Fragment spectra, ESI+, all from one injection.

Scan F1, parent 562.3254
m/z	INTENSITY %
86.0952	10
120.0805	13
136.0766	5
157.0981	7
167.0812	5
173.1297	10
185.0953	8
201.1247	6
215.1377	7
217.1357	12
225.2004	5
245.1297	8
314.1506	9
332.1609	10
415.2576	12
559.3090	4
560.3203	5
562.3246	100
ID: C28H44N5O7+; most likely C28H43N5O7 as [M+H]+. No structure assigned. Likely class: Polypeptides. Estimated probability 0.94. Eluted at 3.4 min.
Structure candidates for C28H43N5O7 [M+H]+, most likely first: CCC(C)C(NC(=O)C(CO)NC(=O)C1CCCN1C(=O)C(N)Cc1ccccc1)C(=O)NC(C(=O)O)C(C)C (in silico) 7%; CC(C)CC(NC(=O)C(CO)NC(=O)C1CCCN1C(=O)C(N)Cc1ccccc1)C(=O)NC(C(=O)O)C(C)C (in silico) 5%; not listed 88%
Peak assignments: 120.0805 C8H10N+; 136.0766 C8H10NO+; 157.0981 C7H13N2O2+; 167.0812 C8H11N2O2+; 173.1297 C8H17N2O2+; 201.1247 C9H17N2O3+; 245.1297 C14H17N2O2+; 314.1506 C17H20N3O3+; 332.1609 C17H22N3O4+; 562.3246 precursor

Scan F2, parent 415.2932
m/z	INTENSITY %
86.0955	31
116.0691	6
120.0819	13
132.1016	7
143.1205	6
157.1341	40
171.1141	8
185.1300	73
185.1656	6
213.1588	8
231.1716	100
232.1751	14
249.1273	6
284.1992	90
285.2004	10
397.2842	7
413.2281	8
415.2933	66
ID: C20H39N4O5+; most likely C20H38N4O5 as [M+H]+. No structure assigned. Likely class: Polypeptides. Estimated probability 0.98. Eluted at 3.2 min.
Peak assignments: 120.0819 C8H10N+; 132.1016 C6H14NO2+; 157.1341 C8H17N2O+; 171.1141 C8H15N2O2+; 185.1656 C10H21N2O+; 213.1588 C11H21N2O2+; 231.1716 C11H23N2O3+; 415.2933 precursor

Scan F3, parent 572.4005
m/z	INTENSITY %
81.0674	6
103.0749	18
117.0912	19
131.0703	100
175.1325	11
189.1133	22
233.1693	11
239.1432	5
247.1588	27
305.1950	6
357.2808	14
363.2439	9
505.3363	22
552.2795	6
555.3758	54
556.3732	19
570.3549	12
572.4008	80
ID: C27H58NO11+; most likely C27H54O11 as [M+NH4]+. No structure assigned. Estimated probability 0.95. Eluted at 5.8 min.
Peak assignments: 103.0749 C5H11O2+; 117.0912 C6H13O2+; 131.0703 C6H11O3+; 175.1325 C9H19O3+; 189.1133 C9H17O4+; 239.1432 C17H19O+; 305.1950 C15H29O6+; 505.3363 C26H49O9+; 555.3758 C27H55O11+; 556.3732 C26H54NO11+; 572.4008 precursor

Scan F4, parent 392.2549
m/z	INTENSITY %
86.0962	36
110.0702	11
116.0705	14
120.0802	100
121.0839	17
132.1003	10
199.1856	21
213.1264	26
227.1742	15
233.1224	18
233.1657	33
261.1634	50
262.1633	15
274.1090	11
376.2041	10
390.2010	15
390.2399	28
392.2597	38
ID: The ion is C21H34N3O4+. Estimated probability 0.97. Eluted at 3.6 min.
Structure candidates for C21H33N3O4 [M+H]+, most likely first: Phe-Leu-Ile, CCC(C)C(NC(=O)C(CC(C)C)NC(=O)C(N)Cc1ccccc1)C(=O)O 15%; Phe-Leu-Leu, CC(C)CC(NC(=O)C(CC(C)C)NC(=O)C(N)Cc1ccccc1)C(=O)O 12%; Phe-Ile-Leu, CCC(C)C(NC(=O)C(N)Cc1ccccc1)C(=O)NC(CC(C)C)C(=O)O 8%; Leu-Phe-Leu, CC(C)CC(N)C(=O)NC(Cc1ccccc1)C(=O)NC(CC(C)C)C(=O)O 5%; Phe-Ile-Ile, CCC(C)C(NC(=O)C(NC(=O)C(N)Cc1ccccc1)C(C)CC)C(=O)O 4%; not listed 56%
Peak assignments: 86.0962 C5H12N+; 116.0705 C5H10NO2+; 120.0802 C8H10N+; 233.1657 C14H21N2O+; 261.1634 C20H21+

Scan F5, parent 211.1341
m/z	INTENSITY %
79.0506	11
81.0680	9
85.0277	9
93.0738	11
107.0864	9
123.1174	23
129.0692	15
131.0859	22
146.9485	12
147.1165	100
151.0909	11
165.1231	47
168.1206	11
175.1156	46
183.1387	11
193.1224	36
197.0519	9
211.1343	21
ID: The ion is C12H19O3+. Estimated probability 1.00. Eluted at 3.4 min.
Peak assignments: 85.0277 C4H5O2+; 107.0864 C8H11+; 123.1174 C9H15+; 129.0692 C10H9+; 131.0859 C10H11+; 147.1165 C11H15+; 183.1387 C11H19O2+; 193.1224 C12H17O2+; 211.1343 precursor

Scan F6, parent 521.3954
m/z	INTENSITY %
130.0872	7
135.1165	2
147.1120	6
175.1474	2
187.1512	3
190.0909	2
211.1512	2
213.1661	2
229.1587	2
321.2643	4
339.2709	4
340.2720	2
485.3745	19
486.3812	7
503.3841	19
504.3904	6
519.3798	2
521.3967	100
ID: Formula C30H52N2O5, ion [M+H]+. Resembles Lys-DCA (OC(=O)C(CCCCN)NC(=O)CCC(C)C1CCC2C3CCC4CC(O)CCC4(C)C3CC(O)C12C) but not peak for peak; possibly an isomer. The spectrum does not separate it from Lys-CDCA (CC(CCC(=O)NC(CCCCN)C(=O)O)C1CCC2C3C(O)CC4CC(O)CCC4(C)C3CCC12C). Eluted at 5.0 min.
Peak assignments: 130.0872 C6H12NO2+; 135.1165 C10H15+; 147.1120 C6H15N2O2+; 175.1474 C13H19+; 229.1587 C16H21O+; 321.2643 C17H37O5+; 485.3745 C30H49N2O3+; 486.3812 C30H50N2O3+•; 503.3841 C30H51N2O4+; 521.3967 precursor

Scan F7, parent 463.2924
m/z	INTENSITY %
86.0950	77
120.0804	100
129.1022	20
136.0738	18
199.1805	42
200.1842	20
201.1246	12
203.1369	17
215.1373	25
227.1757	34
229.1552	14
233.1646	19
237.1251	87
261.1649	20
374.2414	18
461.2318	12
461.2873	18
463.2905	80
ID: C24H39N4O5+; most likely C24H38N4O5 as [M+H]+. No structure assigned. Likely class: Polypeptides. Estimated probability 0.96. Eluted at 3.3 min.
Peak assignments: 120.0804 C8H10N+; 129.1022 C6H13N2O+; 199.1805 C11H23N2O+; 201.1246 C9H17N2O3+; 227.1757 C12H23N2O2+; 229.1552 C11H21N2O3+; 233.1646 C14H21N2O+; 237.1251 C12H17N2O3+; 463.2905 precursor

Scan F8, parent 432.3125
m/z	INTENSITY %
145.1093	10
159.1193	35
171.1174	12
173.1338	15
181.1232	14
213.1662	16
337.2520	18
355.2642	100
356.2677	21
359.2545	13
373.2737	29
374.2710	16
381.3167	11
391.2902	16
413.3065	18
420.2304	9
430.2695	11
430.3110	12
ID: The ion is C26H42NO4+. Estimated probability 0.98. Eluted at 5.0 min.
Peak assignments: 171.1174 C13H15+; 173.1338 C13H17+; 181.1232 C11H17O2+; 337.2520 C24H33O+; 355.2642 C24H35O2+; 373.2737 C24H37O3+; 374.2710 C23H36NO3+

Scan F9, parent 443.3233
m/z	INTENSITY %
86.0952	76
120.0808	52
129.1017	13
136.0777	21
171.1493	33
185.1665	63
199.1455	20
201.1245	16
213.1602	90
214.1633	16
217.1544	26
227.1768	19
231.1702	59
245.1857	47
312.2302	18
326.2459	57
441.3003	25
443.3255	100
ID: C22H43N4O5+; most likely C22H42N4O5 as [M+H]+. No structure assigned. Estimated probability 0.93. Eluted at 3.3 min.
Peak assignments: 120.0808 C8H10N+; 129.1017 C6H13N2O+; 171.1493 C9H19N2O+; 199.1455 C10H19N2O2+; 201.1245 C9H17N2O3+; 213.1602 C11H21N2O2+; 217.1544 C10H21N2O3+; 227.1768 C12H23N2O2+; 231.1702 C11H23N2O3+; 245.1857 C12H25N2O3+; 443.3255 precursor

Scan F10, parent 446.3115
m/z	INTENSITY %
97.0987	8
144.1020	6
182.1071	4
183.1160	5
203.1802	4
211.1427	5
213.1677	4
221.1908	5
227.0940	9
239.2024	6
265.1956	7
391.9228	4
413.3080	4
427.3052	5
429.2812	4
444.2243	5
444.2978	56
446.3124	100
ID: Unknown. Eluted at 4.9 min.

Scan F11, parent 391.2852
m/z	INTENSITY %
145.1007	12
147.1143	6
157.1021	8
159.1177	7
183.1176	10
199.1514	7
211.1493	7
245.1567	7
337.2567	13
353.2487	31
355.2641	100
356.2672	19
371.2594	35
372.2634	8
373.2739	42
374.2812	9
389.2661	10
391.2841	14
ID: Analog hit: 3alpha,6beta,7beta,12alpha-Tetrahydroxy-5beta-cholan-24-oic Acid | CC(CCC(=O)O)C1CCC2C3C(O)C(O)C4CC(O)CCC4(C)C3CC(O)C12C | [M+H-2H2O]+ | delta +2.0157 | +H2. That gives C24H39O4+. The link is tentative. Eluted at 4.7 min.
Peak assignments: 145.1007 C11H13+; 157.1021 C12H13+; 159.1177 C12H15+; 183.1176 C14H15+; 211.1493 C16H19+; 355.2641 C24H35O2+; 373.2739 C24H37O3+; 391.2841 precursor

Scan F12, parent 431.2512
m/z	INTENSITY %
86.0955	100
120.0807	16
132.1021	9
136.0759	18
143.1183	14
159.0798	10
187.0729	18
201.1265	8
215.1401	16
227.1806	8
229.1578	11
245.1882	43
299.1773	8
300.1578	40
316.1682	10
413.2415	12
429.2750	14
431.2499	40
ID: C19H35N4O7+; most likely C19H34N4O7 as [M+H]+. No structure assigned. Estimated probability 0.93. Eluted at 2.7 min.
Peak assignments: 86.0955 C5H12N+; 120.0807 C8H10N+; 132.1021 C6H14NO2+; 136.0759 C8H10NO+; 143.1183 C7H15N2O+; 159.0798 C11H11O+; 215.1401 C10H19N2O3+; 227.1806 C17H23+; 245.1882 C15H23N3+•; 299.1773 C18H23N2O2+; 413.2415 C19H33N4O6+; 431.2499 precursor

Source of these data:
Source: Mus musculus
Instrument: maXis
Study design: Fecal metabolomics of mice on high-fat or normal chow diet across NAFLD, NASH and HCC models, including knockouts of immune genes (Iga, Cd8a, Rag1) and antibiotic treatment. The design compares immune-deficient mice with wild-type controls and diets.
Genotype: Iga knockout
Treatment: high-fat diet
Health: obese no IgA
Material: feces
Strain: C57Bl/6
Time: 11 months
Method: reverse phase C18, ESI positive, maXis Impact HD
Antibiotics: none
Extract: ethanol-water (9:1)
Study: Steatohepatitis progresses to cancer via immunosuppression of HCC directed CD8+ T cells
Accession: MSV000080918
